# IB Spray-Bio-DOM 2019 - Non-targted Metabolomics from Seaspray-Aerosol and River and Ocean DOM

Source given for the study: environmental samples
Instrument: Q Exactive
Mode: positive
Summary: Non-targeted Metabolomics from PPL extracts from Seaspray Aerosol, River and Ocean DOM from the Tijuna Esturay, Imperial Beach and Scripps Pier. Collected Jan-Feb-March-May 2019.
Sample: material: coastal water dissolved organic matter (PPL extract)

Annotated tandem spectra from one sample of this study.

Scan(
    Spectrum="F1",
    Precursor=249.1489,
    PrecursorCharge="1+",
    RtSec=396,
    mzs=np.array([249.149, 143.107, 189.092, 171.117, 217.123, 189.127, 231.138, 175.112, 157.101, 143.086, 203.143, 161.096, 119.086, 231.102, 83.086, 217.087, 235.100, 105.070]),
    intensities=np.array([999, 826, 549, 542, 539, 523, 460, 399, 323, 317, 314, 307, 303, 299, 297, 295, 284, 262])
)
Composition C15H21O3+; not identified further. Confidence 1.00.
Peak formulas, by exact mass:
249.149 C15H21O3+ (precursor)
231.138 C15H19O2+ loss of H2O
217.123 C14H17O2+ loss of CH4O
203.143 C14H19O+ loss of CH2O2
189.127 C13H17O+ loss of C2H4O2
189.092 C12H13O2+ loss of C3H8O
175.112 C12H15O+ loss of C3H6O2
171.117 C13H15+ loss of C2H6O3
161.096 C11H13O+ loss of C4H8O2
157.101 C12H13+ loss of C3H8O3
143.107 C8H15O2+
143.086 C11H11+
119.086 C9H11+
105.070 C8H9+
83.086 C6H11+

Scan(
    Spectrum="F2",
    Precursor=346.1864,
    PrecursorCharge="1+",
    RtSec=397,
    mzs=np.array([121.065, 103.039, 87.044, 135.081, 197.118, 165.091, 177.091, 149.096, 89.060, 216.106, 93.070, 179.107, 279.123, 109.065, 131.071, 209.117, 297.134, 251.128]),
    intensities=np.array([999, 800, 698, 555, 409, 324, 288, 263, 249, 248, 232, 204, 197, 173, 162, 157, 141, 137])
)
C16H28NO7+; most likely C16H24O7 as [M+NH4]+. No structure assigned. Confidence 0.95.
Peak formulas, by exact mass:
297.134 C15H21O6+ loss of CH7NO
279.123 C15H19O5+ loss of CH9NO2
251.128 C14H19O4+ loss of C2H9NO3
209.117 C12H17O3+
197.118 C11H17O3+
179.107 C11H15O2+
177.091 C11H13O2+
165.091 C10H13O2+
149.096 C10H13O+
135.081 C9H11O+
131.071 C6H11O3+
121.065 C8H9O+
109.065 C7H9O+
103.039 C4H7O3+
93.070 C7H9+
89.060 C4H9O2+
87.044 C4H7O2+
Chance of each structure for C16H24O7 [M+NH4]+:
O=C(O)COCCOCCOCCOCCOc1ccccc1 22%
not listed 78%

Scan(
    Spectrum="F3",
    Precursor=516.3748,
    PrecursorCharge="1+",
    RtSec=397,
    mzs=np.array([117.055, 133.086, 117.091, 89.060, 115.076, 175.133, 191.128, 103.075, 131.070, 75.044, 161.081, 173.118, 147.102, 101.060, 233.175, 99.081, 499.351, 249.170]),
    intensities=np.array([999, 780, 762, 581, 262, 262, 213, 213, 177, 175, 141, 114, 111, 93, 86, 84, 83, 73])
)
C24H54NO10+; most likely C24H50O10 as [M+NH4]+. No structure assigned. Likely class: Organooxygen compounds. Confidence 0.97.
Peak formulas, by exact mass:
249.170 C12H25O5+
233.175 C12H25O4+
191.128 C9H19O4+
175.133 C9H19O3+
173.118 C9H17O3+
161.081 C7H13O4+
147.102 C7H15O3+
133.086 C6H13O3+
131.070 C6H11O3+
117.091 C6H13O2+
117.055 C5H9O3+
115.076 C6H11O2+
103.075 C5H11O2+
101.060 C5H9O2+
99.081 C6H11O+
89.060 C4H9O2+
75.044 C3H7O2+

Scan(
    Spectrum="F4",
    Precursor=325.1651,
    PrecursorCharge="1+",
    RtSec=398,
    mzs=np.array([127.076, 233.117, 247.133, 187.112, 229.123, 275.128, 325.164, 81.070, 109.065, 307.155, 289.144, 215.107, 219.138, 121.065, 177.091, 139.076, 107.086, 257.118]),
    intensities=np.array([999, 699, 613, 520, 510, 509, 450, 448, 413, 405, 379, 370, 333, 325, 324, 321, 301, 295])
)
C17H25O6+; most likely C17H24O6 as [M+H]+. No structure assigned. Confidence 0.85.
Peak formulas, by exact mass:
325.164 C17H25O6+ (precursor)
307.155 C17H23O5+ loss of H2O
289.144 C17H21O4+ loss of 2 H2O
275.128 C16H19O4+ loss of CH6O2
257.118 C16H17O3+ loss of CH8O3
247.133 C15H19O3+ loss of C2H6O3
233.117 C14H17O3+ loss of C3H8O3
229.123 C15H17O2+ loss of C2H8O4
219.138 C14H19O2+
215.107 C14H15O2+
187.112 C13H15O+
177.091 C11H13O2+
139.076 C8H11O2+
127.076 C7H11O2+
121.065 C8H9O+
109.065 C7H9O+
107.086 C8H11+
81.070 C6H9+

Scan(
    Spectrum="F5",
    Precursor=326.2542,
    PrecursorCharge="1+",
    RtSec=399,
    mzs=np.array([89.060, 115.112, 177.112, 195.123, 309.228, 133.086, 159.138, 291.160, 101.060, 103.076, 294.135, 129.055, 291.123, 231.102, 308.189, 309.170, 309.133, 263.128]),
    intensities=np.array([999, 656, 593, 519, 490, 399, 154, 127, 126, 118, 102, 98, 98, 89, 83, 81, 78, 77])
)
C15H36NO6+; most likely C15H32O6 as [M+NH4]+. No structure assigned. Likely class: Organooxygen compounds. Confidence 0.96.
Peak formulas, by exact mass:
309.228 C15H33O6+ loss of NH3
195.123 C8H19O5+
177.112 C8H17O4+
159.138 C9H19O2+
133.086 C6H13O3+
129.055 C6H9O3+
115.112 C7H15O+
103.076 C5H11O2+
101.060 C5H9O2+
89.060 C4H9O2+
Chance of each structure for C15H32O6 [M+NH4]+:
CCCCOCC(C)OCCOCCOCCOCCO 25%
CCCCOCCCOCCOCCOCCOCCO (in silico) 9%
not listed 66%

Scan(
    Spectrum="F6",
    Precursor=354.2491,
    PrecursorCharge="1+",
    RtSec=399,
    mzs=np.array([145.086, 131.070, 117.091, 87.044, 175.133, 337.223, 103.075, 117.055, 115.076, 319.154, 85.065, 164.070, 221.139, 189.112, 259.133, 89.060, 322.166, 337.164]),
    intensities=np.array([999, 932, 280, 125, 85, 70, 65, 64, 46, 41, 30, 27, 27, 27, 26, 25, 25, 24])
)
C16H36NO7+; most likely C16H32O7 as [M+NH4]+. No structure assigned. Confidence 0.86.
Peak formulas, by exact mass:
337.223 C16H33O7+ loss of NH3
175.133 C9H19O3+
145.086 C7H13O3+
131.070 C6H11O3+
117.091 C6H13O2+
117.055 C5H9O3+
115.076 C6H11O2+
103.075 C5H11O2+
87.044 C4H7O2+

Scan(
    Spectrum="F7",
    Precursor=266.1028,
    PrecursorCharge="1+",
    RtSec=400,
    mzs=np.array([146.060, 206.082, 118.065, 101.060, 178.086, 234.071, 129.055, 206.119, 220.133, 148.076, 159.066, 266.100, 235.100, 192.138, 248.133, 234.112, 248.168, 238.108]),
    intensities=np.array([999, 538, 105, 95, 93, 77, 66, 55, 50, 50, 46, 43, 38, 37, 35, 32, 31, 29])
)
Composition C13H16NO5+; not identified further. Confidence 0.99.
Peak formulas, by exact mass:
266.100 C13H16NO5+ (precursor)
206.082 C11H12NO3+ loss of C2H4O2
178.086 C10H12NO2+ loss of C3H4O3
159.066 C7H11O4+
148.076 C9H10NO+
146.060 C9H8NO+
129.055 C6H9O3+
118.065 C8H8N+
101.060 C5H9O2+

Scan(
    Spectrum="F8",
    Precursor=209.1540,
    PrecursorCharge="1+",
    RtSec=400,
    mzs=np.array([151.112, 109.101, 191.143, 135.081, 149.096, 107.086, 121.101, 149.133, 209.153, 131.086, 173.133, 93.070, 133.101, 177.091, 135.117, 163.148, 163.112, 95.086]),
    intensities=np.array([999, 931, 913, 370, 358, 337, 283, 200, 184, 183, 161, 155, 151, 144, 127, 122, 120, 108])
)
Composition C13H21O2+; not identified further. Confidence 1.00.
Peak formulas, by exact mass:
209.153 C13H21O2+ (precursor)
191.143 C13H19O+ loss of H2O
173.133 C13H17+ loss of 2 H2O
163.148 C12H19+ loss of CH2O2
163.112 C11H15O+ loss of C2H6O
151.112 C10H15O+ loss of C3H6O
149.133 C11H17+ loss of C2H4O2
149.096 C10H13O+ loss of C3H8O
135.117 C10H15+ loss of C3H6O2
135.081 C9H11O+ loss of C4H10O
133.101 C10H13+ loss of C3H8O2
131.086 C10H11+ loss of C3H10O2
121.101 C9H13+ loss of C4H8O2
109.101 C8H13+
107.086 C8H11+
95.086 C7H11+
93.070 C7H9+

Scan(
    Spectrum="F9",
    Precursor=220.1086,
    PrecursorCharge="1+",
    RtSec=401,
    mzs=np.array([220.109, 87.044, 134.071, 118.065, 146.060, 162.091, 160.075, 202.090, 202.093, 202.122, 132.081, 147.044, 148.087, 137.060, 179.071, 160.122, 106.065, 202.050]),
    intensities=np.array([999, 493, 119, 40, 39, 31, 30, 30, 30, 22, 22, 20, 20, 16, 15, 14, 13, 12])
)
C11H14N3O2+; most likely C11H13N3O2 as [M+H]+. No structure assigned. Confidence 0.96.
Peak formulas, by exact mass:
220.109 C11H14N3O2+ (precursor)
162.091 C10H12NO+ loss of CH2N2O
148.087 C8H10N3+ loss of C3H4O2
147.044 C9H7O2+ loss of C2H7N3
146.060 C9H8NO+ loss of C2H6N2O
134.071 C7H8N3+ loss of C4H6O2
132.081 C9H10N+ loss of C2H4N2O2
118.065 C8H8N+
87.044 C4H7O2+

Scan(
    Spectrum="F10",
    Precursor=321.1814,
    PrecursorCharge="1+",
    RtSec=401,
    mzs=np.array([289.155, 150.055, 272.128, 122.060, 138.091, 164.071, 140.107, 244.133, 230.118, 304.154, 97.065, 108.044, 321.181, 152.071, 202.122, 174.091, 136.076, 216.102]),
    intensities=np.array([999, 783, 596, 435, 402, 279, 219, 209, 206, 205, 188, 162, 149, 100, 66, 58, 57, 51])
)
C17H25N2O4+; most likely C17H24N2O4 as [M+H]+. No structure assigned. Confidence 0.85.
Peak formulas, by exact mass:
321.181 C17H25N2O4+ (precursor)
304.154 C17H22NO4+ loss of NH3
289.155 C16H21N2O3+ loss of CH4O
272.128 C16H18NO3+ loss of CH7NO
244.133 C15H18NO2+ loss of C2H7NO2
230.118 C14H16NO2+ loss of C3H9NO2
216.102 C13H14NO2+
202.122 C13H16NO+
174.091 C11H12NO+
164.071 C9H10NO2+
152.071 C8H10NO2+
150.055 C8H8NO2+
140.107 C8H14NO+
138.091 C8H12NO+
136.076 C8H10NO+
122.060 C7H8NO+
108.044 C6H6NO+
97.065 C6H9O+

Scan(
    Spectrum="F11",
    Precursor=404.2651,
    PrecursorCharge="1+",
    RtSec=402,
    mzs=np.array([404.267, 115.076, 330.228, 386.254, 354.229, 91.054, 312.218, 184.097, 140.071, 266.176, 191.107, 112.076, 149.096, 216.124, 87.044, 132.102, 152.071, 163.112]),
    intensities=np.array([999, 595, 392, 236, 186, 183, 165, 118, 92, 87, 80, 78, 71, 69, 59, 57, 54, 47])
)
C20H38NO7+; most likely C20H37NO7 as [M+H]+. No structure assigned. Confidence 0.85.
Peak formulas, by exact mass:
404.267 C20H38NO7+ (precursor)
386.254 C20H36NO6+ loss of H2O
354.229 C19H32NO5+ loss of CH6O2
330.228 C17H32NO5+ loss of C3H6O2
312.218 C17H30NO4+ loss of C3H8O3
216.124 C10H18NO4+
191.107 C12H15O2+
184.097 C9H14NO3+
163.112 C11H15O+
152.071 C8H10NO2+
149.096 C10H13O+
140.071 C7H10NO2+
132.102 C6H14NO2+
115.076 C6H11O2+
112.076 C6H10NO+
91.054 C7H7+
87.044 C4H7O2+

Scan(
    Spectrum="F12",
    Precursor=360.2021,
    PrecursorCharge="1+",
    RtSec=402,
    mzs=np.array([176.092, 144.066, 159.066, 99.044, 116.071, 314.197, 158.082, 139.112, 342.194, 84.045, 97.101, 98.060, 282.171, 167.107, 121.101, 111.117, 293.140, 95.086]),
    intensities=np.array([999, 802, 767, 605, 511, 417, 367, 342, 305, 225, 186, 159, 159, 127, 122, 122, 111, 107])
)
C17H30NO7+; most likely C17H29NO7 as [M+H]+. No structure assigned. Likely class: Carboxylic acids and derivatives. Confidence 0.99.
Peak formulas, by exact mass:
314.197 C16H28NO5+ loss of CH2O2
282.171 C15H24NO4+ loss of C2H6O3
176.092 C7H14NO4+
167.107 C10H15O2+
159.066 C7H11O4+
158.082 C7H12NO3+
144.066 C6H10NO3+
139.112 C9H15O+
121.101 C9H13+
116.071 C5H10NO2+
111.117 C8H15+
99.044 C5H7O2+
98.060 C5H8NO+
97.101 C7H13+
95.086 C7H11+
84.045 C4H6NO+

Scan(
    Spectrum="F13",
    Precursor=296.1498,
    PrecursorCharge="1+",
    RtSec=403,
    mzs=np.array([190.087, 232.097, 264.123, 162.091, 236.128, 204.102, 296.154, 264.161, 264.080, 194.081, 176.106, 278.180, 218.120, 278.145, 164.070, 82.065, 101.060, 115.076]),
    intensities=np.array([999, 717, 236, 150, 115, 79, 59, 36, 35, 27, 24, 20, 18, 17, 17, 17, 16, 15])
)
C15H22NO5+; most likely C15H21NO5 as [M+H]+. No structure assigned. Confidence 0.92.
Peak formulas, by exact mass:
264.123 C14H18NO4+ loss of CH4O
236.128 C13H18NO3+ loss of C2H4O2
232.097 C13H14NO3+ loss of C2H8O2
204.102 C12H14NO2+ loss of C3H8O3
190.087 C11H12NO2+
162.091 C10H12NO+

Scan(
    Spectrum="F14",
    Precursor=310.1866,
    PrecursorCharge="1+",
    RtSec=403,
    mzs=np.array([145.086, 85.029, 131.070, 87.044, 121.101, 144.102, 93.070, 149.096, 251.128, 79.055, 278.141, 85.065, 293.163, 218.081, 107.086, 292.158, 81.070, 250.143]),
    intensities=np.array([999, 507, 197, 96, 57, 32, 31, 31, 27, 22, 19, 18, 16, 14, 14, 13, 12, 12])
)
C13H28NO7+; most likely C13H24O7 as [M+NH4]+. No structure assigned. Confidence 0.95.
Peak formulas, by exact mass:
145.086 C7H13O3+
131.070 C6H11O3+
121.101 C9H13+
87.044 C4H7O2+
85.029 C4H5O2+
Chance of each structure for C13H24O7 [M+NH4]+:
COC1CC(OC2C(O)CC(O)OC2C)OC(C)C1O 23%
COC1CC(O)OC(C)C1OC1CC(O)C(O)C(C)O1 (in silico) 4%
COC1CC(O)C(OC2CC(O)C(O)C(C)O2)C(C)O1 (in silico) 3%
not listed 70%

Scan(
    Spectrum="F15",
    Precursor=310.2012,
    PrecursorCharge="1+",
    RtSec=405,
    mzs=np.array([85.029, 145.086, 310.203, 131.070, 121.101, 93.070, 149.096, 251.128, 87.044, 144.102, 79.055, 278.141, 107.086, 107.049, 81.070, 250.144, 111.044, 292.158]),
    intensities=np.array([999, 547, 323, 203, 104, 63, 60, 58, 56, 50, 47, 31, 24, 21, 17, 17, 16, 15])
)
Level 3: CAR 10:3 | C17H27NO4 | [M+H]+. Double-bond position and branching are not determined.
Peak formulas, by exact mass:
310.203 C17H28NO4+ (precursor)
251.128 C14H19O4+ loss of C3H9N
149.096 C10H13O+
145.086 C7H13O3+
144.102 C7H14NO2+
131.070 C6H11O3+
121.101 C9H13+
93.070 C7H9+
87.044 C4H7O2+
85.029 C4H5O2+
79.055 C6H7+

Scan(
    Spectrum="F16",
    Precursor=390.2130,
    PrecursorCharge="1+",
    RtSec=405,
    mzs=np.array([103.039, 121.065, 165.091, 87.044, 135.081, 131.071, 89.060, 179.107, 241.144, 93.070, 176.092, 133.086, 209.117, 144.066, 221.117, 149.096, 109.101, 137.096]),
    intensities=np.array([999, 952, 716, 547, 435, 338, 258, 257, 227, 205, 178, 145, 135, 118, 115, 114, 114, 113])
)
Composition C18H32NO8+; not identified further. Confidence 1.00.
Peak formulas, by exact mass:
241.144 C13H21O4+
209.117 C12H17O3+
179.107 C11H15O2+
176.092 C7H14NO4+
165.091 C10H13O2+
149.096 C10H13O+
137.096 C9H13O+
135.081 C9H11O+
133.086 C6H13O3+
131.071 C6H11O3+
121.065 C8H9O+
109.101 C8H13+
103.039 C4H7O3+
93.070 C7H9+
89.060 C4H9O2+
87.044 C4H7O2+

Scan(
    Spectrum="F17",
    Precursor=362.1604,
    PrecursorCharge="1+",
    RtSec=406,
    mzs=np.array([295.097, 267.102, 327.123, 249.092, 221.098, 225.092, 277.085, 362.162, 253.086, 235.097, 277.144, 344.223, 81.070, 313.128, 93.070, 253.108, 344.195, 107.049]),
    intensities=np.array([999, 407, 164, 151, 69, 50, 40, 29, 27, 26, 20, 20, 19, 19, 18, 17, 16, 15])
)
C19H24NO6+; most likely C19H20O6 as [M+NH4]+. No structure assigned. Confidence 0.97.
Peak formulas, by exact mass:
362.162 C19H24NO6+ (precursor)
327.123 C19H19O5+ loss of H2O + NH3
295.097 C18H15O4+ loss of CH9NO2
267.102 C17H15O3+ loss of C2H9NO3
249.092 C17H13O2+

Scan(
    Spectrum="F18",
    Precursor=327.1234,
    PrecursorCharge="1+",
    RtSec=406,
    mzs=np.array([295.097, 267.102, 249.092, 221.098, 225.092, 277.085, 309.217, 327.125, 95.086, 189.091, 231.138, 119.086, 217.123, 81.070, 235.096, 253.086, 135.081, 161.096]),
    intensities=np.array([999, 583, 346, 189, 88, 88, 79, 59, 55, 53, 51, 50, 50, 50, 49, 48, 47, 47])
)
Composition C19H19O5+; not identified further. Confidence 1.00.
Peak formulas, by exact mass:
327.125 C19H19O5+ (precursor)
295.097 C18H15O4+ loss of CH4O
267.102 C17H15O3+ loss of C2H4O2
253.086 C16H13O3+ loss of C3H6O2
249.092 C17H13O2+ loss of C2H6O3
235.096 C13H15O4+ loss of C6H4O
225.092 C15H13O2+
189.091 C12H13O2+
161.096 C11H13O+
135.081 C9H11O+
119.086 C9H11+
95.086 C7H11+
81.070 C6H9+

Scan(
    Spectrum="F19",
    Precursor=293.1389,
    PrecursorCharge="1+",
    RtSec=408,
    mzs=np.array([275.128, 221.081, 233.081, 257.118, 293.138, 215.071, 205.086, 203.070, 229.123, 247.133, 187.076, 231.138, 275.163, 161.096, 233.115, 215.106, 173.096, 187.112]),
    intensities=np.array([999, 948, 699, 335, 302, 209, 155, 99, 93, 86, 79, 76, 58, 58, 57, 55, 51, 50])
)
C16H21O5+; most likely C16H20O5 as [M+H]+. No structure assigned. Confidence 0.80.
Peak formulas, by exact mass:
293.138 C16H21O5+ (precursor)
275.128 C16H19O4+ loss of H2O
257.118 C16H17O3+ loss of 2 H2O
247.133 C15H19O3+ loss of CH2O2
233.081 C13H13O4+ loss of C3H8O
231.138 C15H19O2+ loss of CH2O3
229.123 C15H17O2+ loss of CH2O2 + H2O
221.081 C12H13O4+ loss of C4H8O
215.071 C13H11O3+ loss of C3H10O2
205.086 C12H13O3+ loss of C4H8O2
203.070 C12H11O3+ loss of C4H10O2
187.112 C13H15O+
187.076 C12H11O2+
173.096 C12H13O+
161.096 C11H13O+

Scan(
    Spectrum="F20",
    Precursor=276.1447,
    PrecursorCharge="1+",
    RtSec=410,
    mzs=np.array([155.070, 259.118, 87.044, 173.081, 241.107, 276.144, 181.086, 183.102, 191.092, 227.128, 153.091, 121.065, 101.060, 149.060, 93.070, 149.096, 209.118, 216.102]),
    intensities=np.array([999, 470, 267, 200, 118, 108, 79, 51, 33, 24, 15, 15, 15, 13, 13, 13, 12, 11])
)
Composition C12H22NO6+; not identified further. Confidence 1.00.
Peak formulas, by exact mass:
276.144 C12H22NO6+ (precursor)
259.118 C12H19O6+ loss of NH3
241.107 C12H17O5+ loss of H2O + NH3
183.102 C10H15O3+ loss of C2H7NO3
181.086 C10H13O3+ loss of C2H9NO3
173.081 C8H13O4+
155.070 C8H11O3+
87.044 C4H7O2+

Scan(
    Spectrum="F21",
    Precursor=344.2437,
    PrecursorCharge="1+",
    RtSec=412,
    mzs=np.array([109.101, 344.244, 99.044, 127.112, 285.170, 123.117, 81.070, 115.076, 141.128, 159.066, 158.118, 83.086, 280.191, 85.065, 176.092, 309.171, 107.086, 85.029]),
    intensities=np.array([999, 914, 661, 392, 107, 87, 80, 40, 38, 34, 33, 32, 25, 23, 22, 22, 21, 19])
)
Composition C18H34NO5+; not identified further. Confidence 0.98.
Peak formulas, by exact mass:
344.244 C18H34NO5+ (precursor)
285.170 C15H25O5+ loss of C3H9N
127.112 C8H15O+
123.117 C9H15+
109.101 C8H13+
99.044 C5H7O2+
81.070 C6H9+

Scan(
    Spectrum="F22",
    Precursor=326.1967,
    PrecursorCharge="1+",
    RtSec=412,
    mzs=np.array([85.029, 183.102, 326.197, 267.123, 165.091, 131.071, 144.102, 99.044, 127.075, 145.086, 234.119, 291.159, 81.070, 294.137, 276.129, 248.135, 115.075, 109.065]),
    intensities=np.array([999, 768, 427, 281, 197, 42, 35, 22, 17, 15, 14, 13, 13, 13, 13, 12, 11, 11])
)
Lipid: CAR 10:3;O (C17H27NO5, [M+H]+).
Peak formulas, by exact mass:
326.197 C17H28NO5+ (precursor)
267.123 C14H19O5+ loss of C3H9N
183.102 C10H15O3+
165.091 C10H13O2+
131.071 C6H11O3+
85.029 C4H5O2+

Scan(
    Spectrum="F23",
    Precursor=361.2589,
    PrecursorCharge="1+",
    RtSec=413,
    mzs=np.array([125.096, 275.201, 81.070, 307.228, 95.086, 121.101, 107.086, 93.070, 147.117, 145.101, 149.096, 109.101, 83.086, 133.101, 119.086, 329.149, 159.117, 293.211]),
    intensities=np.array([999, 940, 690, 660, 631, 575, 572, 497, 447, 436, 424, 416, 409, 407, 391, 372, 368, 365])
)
C19H37O6+; most likely C19H36O6 as [M+H]+. No structure assigned. Likely class: Fatty Acyls. Confidence 0.98.
Peak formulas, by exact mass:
307.228 C19H31O3+ loss of 3 H2O
293.211 C18H29O3+ loss of CH8O3
275.201 C18H27O2+ loss of CH10O4
159.117 C12H15+
149.096 C10H13O+
147.117 C11H15+
145.101 C11H13+
133.101 C10H13+
125.096 C8H13O+
121.101 C9H13+
119.086 C9H11+
109.101 C8H13+
107.086 C8H11+
95.086 C7H11+
93.070 C7H9+
83.086 C6H11+
81.070 C6H9+

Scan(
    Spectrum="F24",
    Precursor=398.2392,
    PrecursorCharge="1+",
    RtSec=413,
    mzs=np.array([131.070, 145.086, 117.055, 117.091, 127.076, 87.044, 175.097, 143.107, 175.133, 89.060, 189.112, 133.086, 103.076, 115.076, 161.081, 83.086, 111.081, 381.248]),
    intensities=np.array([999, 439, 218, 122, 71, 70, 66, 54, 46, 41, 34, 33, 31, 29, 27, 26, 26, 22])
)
C17H36NO9+; most likely C17H32O9 as [M+NH4]+. No structure assigned. Likely class: Carboxylic acids and derivatives. Confidence 0.94.
Peak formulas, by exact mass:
175.133 C9H19O3+
175.097 C8H15O4+
145.086 C7H13O3+
143.107 C8H15O2+
131.070 C6H11O3+
127.076 C7H11O2+
117.091 C6H13O2+
117.055 C5H9O3+
89.060 C4H9O2+
87.044 C4H7O2+

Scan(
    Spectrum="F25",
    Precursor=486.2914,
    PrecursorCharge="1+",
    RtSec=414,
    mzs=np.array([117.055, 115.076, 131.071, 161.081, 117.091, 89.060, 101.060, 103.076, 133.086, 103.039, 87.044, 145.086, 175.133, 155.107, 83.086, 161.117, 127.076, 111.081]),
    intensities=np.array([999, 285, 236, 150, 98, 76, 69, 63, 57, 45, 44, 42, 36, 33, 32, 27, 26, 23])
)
C21H44NO11+; most likely C21H40O11 as [M+NH4]+. No structure assigned. Likely class: Carboxylic acids and derivatives. Confidence 0.91.
Peak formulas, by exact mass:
161.081 C7H13O4+
145.086 C7H13O3+
133.086 C6H13O3+
131.071 C6H11O3+
117.091 C6H13O2+
117.055 C5H9O3+
115.076 C6H11O2+
103.076 C5H11O2+
103.039 C4H7O3+
101.060 C5H9O2+
89.060 C4H9O2+
87.044 C4H7O2+
Chance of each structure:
C=COCCOCCOCCOCCOCCOCCOCCOCCOCC(=O)OC as [M+NH4]+ 50%
COC(=O)COCCOCCOCCOCCOCCOCCOCCOCCOCCN as [M+H]+ 5%
not listed 45%

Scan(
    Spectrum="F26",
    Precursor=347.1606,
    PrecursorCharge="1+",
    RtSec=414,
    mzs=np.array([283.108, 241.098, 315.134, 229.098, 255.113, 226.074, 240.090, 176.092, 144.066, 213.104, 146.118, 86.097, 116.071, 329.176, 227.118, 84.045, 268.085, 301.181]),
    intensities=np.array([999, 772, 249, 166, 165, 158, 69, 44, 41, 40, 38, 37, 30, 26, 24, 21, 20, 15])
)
C18H23N2O5+; most likely C18H22N2O5 as [M+H]+. No structure assigned. Confidence 0.96.
Peak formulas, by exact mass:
315.134 C17H19N2O4+ loss of CH4O
283.108 C16H15N2O3+ loss of C2H8O2
255.113 C15H15N2O2+ loss of C3H8O3
241.098 C14H13N2O2+
229.098 C13H13N2O2+
226.074 C13H10N2O2+•
213.104 C13H13N2O+
176.092 C7H14NO4+
144.066 C6H10NO3+

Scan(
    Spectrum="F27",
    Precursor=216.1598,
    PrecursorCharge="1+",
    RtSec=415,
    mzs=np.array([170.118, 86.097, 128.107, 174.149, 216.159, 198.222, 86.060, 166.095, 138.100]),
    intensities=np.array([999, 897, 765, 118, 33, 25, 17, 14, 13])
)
Ethyl 3-(N-butylacetamido)propionate, CCCCN(CCC(=O)OCC)C(C)=O; C11H21NO3, [M+H]+. No standard was run. Likely class: Carboxylic acids and derivatives. Confidence 0.96.
Peak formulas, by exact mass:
216.159 C11H22NO3+ (precursor)
174.149 C9H20NO2+ loss of C2H2O
170.118 C9H16NO2+ loss of C2H6O
128.107 C7H14NO+ (piece *CN(CCCC)C(C)=O)
86.097 C5H12N+
Chance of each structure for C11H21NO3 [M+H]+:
Ethyl 3-(N-butylacetamido)propionate, CCCCN(CCC(=O)OCC)C(C)=O 96%
not listed 4%

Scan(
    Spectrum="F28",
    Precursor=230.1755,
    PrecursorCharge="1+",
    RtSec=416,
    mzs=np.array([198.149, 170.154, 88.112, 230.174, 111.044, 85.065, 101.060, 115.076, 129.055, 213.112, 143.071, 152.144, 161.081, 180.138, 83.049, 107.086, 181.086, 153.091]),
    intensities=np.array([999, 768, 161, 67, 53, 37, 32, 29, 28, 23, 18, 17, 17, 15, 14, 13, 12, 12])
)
C12H24NO3+; most likely C12H23NO3 as [M+H]+. No structure assigned. Likely class: Fatty Acyls. Confidence 1.00.
Peak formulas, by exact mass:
230.174 C12H24NO3+ (precursor)
198.149 C11H20NO2+ loss of CH4O
170.154 C10H20NO+ loss of C2H4O2
111.044 C6H7O2+
88.112 C5H14N+

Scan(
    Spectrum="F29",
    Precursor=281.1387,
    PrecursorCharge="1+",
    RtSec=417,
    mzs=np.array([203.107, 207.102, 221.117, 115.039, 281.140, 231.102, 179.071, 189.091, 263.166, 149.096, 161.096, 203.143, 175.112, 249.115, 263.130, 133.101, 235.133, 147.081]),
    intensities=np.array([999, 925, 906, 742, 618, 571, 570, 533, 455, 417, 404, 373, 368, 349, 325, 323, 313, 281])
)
Composition C15H21O5+; not identified further. Confidence 0.99.
Peak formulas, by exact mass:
281.140 C15H21O5+ (precursor)
235.133 C14H19O3+ loss of CH2O2
231.102 C14H15O3+ loss of CH6O2
221.117 C13H17O3+ loss of C2H4O2
207.102 C12H15O3+ loss of C3H6O2
203.143 C14H19O+ loss of CH2O4
203.107 C13H15O2+ loss of C2H6O3
189.091 C12H13O2+ loss of C3H8O3
179.071 C10H11O3+
175.112 C12H15O+
161.096 C11H13O+
149.096 C10H13O+
147.081 C10H11O+
133.101 C10H13+
115.039 C5H7O3+
